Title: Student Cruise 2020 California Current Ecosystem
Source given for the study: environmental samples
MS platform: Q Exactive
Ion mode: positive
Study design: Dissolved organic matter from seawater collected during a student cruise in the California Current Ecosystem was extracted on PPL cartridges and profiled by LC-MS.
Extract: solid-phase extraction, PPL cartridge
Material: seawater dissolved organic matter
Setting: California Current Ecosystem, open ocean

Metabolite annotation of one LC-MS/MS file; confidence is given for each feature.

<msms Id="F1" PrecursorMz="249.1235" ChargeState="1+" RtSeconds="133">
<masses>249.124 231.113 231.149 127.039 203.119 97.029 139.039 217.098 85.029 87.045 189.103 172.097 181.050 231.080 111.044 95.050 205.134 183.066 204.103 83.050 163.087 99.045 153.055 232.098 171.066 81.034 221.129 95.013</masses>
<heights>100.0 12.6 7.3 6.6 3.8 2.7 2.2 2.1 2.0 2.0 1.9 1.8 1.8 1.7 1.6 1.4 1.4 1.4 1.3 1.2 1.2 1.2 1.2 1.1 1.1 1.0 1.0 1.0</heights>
<label>"precursor" "C13H15N2O2+ (loss of H2O)" "" "C6H7O3+" "C12H15N2O+ (loss of CH2O2)" "C5H5O2+" "C7H7O3+" "C12H13N2O2+ (loss of CH4O)" "C4H5O2+" "C4H7O2+" "C11H13N2O+ (loss of C2H4O2)" "C8H14NO3+ (loss of C5H3N)" "" "" "C6H7O2+" "C6H7O+" "C12H17N2O+ (loss of CO2)" "" "C12H14NO2+ (loss of CH3NO)" "C5H7O+" "C9H11N2O+ (loss of C4H6O2)" "C5H7O2+" "C8H9O3+ (loss of C5H8N2)" "C13H14NO3+ (loss of NH3)" "" "C5H5O+" "C12H17N2O2+ (loss of CO)" "C5H3O2+"</label>
</msms>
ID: Composition C13H17N2O3+; not identified further. Estimated probability 0.99.

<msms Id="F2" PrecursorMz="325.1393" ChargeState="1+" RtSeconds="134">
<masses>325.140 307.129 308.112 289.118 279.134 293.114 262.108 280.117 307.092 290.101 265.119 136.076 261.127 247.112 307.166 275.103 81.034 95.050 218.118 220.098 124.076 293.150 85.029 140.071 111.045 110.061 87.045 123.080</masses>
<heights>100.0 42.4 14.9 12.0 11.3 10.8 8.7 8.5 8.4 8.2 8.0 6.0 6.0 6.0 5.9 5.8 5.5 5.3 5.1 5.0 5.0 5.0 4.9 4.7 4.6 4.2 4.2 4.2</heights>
<label>"precursor" "C15H19N2O5+ (loss of H2O)" "" "" "C14H19N2O4+ (loss of CH2O2)" "C14H17N2O5+ (loss of CH4O)" "C14H16NO4+ (loss of CH5NO2)" "" "" "" "C13H17N2O4+ (loss of C2H4O2)" "C8H10NO+" "" "" "" "C14H15N2O4+ (loss of CH6O2)" "C5H5O+" "C6H7O+" "C13H16NO2+" "C12H14NO3+" "C7H10NO+" "" "C4H5O2+" "C7H10NO2+" "C6H7O2+" "C6H8NO+" "C4H7O2+" "C8H11O+"</label>
</msms>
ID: Composition C15H21N2O6+; not identified further. Estimated probability 0.99.

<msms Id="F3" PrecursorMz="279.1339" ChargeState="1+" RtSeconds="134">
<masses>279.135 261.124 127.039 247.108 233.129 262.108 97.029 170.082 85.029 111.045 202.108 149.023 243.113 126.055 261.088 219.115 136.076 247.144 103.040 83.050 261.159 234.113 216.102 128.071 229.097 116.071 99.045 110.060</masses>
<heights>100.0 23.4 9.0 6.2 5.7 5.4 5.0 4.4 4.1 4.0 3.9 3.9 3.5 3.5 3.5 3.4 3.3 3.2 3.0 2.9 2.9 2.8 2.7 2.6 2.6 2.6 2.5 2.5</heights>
<label>"precursor" "C14H17N2O3+ (loss of H2O)" "C6H7O3+" "C13H15N2O3+ (loss of CH4O)" "C13H17N2O2+ (loss of CH2O2)" "C14H16NO4+ (loss of NH3)" "C5H5O2+" "C8H12NO3+" "C4H5O2+" "C6H7O2+" "C9H16NO4+ (loss of C5H3N)" "C8H5O3+" "C14H15N2O2+ (loss of 2 H2O)" "C6H8NO2+" "" "" "C8H10NO+" "" "C4H7O3+" "C5H7O+" "" "C13H16NO3+ (loss of CH3NO)" "C13H14NO2+ (loss of CH5NO2)" "C6H10NO2+" "C13H13N2O2+ (loss of CH6O2)" "C5H10NO2+" "C5H7O2+" "C6H8NO+"</label>
</msms>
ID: Ion formula probably C14H19N2O4+. Estimated probability 0.79.

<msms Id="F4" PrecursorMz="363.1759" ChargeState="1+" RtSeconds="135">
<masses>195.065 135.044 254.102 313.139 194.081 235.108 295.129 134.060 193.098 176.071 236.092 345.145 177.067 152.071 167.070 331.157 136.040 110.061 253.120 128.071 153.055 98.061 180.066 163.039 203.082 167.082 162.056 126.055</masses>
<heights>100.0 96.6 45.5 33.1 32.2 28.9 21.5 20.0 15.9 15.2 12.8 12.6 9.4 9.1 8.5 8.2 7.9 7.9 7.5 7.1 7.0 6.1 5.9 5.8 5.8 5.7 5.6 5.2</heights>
<label>"C10H11O4+" "C8H7O2+" "C12H16NO5+" "" "C10H12NO3+" "C12H15N2O3+" "" "C8H8NO+" "C10H13N2O2+" "C10H10NO2+" "C12H14NO4+" "" "C9H9N2O2+" "C8H10NO2+" "" "" "C7H6NO2+" "C6H8NO+" "C12H17N2O4+" "C6H10NO2+" "C8H9O3+" "C5H8NO+" "C9H10NO3+" "C9H7O3+" "" "C8H11N2O2+" "C9H8NO2+" "C6H8NO2+"</label>
</msms>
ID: Likely formula C15H26N2O8 ([M+H]+, ion C15H27N2O8+). Likely class: Organooxygen compounds. Estimated probability 0.96.
Ranked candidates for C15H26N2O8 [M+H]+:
- COC(=O)C1(OC)CC(O)C(NC(C)=O)C(C(NC(C)=O)C(C)O)O1 (in silico) 0.14
- other 0.86

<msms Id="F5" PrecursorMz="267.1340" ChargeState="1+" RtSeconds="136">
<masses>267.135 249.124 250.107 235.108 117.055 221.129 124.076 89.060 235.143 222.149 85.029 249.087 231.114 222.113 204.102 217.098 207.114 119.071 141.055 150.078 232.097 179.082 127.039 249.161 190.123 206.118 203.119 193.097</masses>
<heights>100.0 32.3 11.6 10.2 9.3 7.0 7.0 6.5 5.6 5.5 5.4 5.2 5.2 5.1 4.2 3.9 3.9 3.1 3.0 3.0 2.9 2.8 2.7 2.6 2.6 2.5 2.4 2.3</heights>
<label>"precursor" "C13H17N2O3+ (loss of H2O)" "" "C12H15N2O3+ (loss of CH4O)" "C5H9O3+" "C12H17N2O2+ (loss of CH2O2)" "C7H10NO+" "C4H9O2+" "" "" "C4H5O2+" "" "C13H15N2O2+ (loss of 2 H2O)" "C12H16NO3+ (loss of CH3NO)" "C12H14NO2+ (loss of CH5NO2)" "C12H13N2O2+ (loss of CH6O2)" "C11H15N2O2+ (loss of C2H4O2)" "C5H11O3+" "C7H9O3+" "" "C13H14NO3+ (loss of H2O + NH3)" "C9H11N2O2+ (loss of C4H8O2)" "C6H7O3+" "" "C12H16NO+ (loss of CH3NO3)" "C12H16NO2+ (loss of CH3NO2)" "C12H15N2O+ (loss of CH2O2 + H2O)" "C10H13N2O2+ (loss of C3H6O2)"</label>
</msms>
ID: Composition C13H19N2O4+; not identified further. Estimated probability 0.91.

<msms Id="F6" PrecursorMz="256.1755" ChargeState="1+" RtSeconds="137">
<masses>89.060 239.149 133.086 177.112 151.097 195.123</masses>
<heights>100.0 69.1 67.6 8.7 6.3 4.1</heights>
<label>"C4H9O2+" "C10H23O6+ (loss of NH3)" "C6H13O3+" "C8H17O4+ (loss of C2H9NO2)" "C6H15O4+" "C8H19O5+ (loss of C2H7NO)"</label>
</msms>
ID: [M+NH4]+ of C10H22O6: pentaethylene glycol, OCCOCCOCCOCCOCCO. Estimated probability 0.91.
Ranked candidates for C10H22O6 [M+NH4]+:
- pentaethylene glycol, OCCOCCOCCOCCOCCO 0.91
- other 0.09

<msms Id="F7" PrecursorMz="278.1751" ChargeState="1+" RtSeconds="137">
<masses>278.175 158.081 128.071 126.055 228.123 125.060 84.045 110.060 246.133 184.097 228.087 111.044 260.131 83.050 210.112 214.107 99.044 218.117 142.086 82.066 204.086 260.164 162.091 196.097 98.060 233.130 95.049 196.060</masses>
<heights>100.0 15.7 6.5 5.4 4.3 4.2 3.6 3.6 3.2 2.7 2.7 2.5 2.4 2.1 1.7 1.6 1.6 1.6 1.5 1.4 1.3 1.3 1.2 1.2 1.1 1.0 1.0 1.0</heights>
<label>"precursor" "C7H12NO3+" "C6H10NO2+" "C6H8NO2+" "" "C7H9O2+" "C4H6NO+" "C6H8NO+" "" "C9H14NO3+ (loss of C7H10)" "" "C6H7O2+" "" "C5H7O+" "C11H16NO3+ (loss of C5H8)" "" "C5H7O2+" "" "C7H12NO2+" "C5H8N+" "" "C16H22NO2+ (loss of H2O)" "C10H12NO+" "C10H14NO3+ (loss of C6H10)" "C5H8NO+" "" "C6H7O+" ""</label>
</msms>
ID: Composition C16H24NO3+; not identified further. Estimated probability 0.98.

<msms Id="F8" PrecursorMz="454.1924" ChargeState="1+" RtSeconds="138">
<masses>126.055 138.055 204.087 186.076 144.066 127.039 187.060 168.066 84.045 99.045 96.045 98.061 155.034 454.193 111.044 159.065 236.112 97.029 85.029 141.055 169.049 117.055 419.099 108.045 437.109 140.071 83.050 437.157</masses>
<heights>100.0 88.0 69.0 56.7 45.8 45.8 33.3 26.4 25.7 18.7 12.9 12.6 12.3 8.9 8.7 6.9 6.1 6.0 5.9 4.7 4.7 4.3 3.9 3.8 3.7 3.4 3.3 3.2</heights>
<label>"C6H8NO2+" "C7H8NO2+" "C8H14NO5+" "C8H12NO4+" "C6H10NO3+" "C6H7O3+" "C8H11O5+" "C8H10NO3+" "C4H6NO+" "C5H7O2+" "C5H6NO+" "C5H8NO+" "C7H7O4+" "precursor" "C6H7O2+" "C7H11O4+" "" "C5H5O2+" "C4H5O2+" "C7H9O3+" "C8H9O4+" "C5H9O3+" "" "" "" "" "" ""</label>
</msms>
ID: Likely formula C18H31NO12 ([M+H]+, ion C18H32NO12+). Likely class: Organooxygen compounds. Estimated probability 0.99.
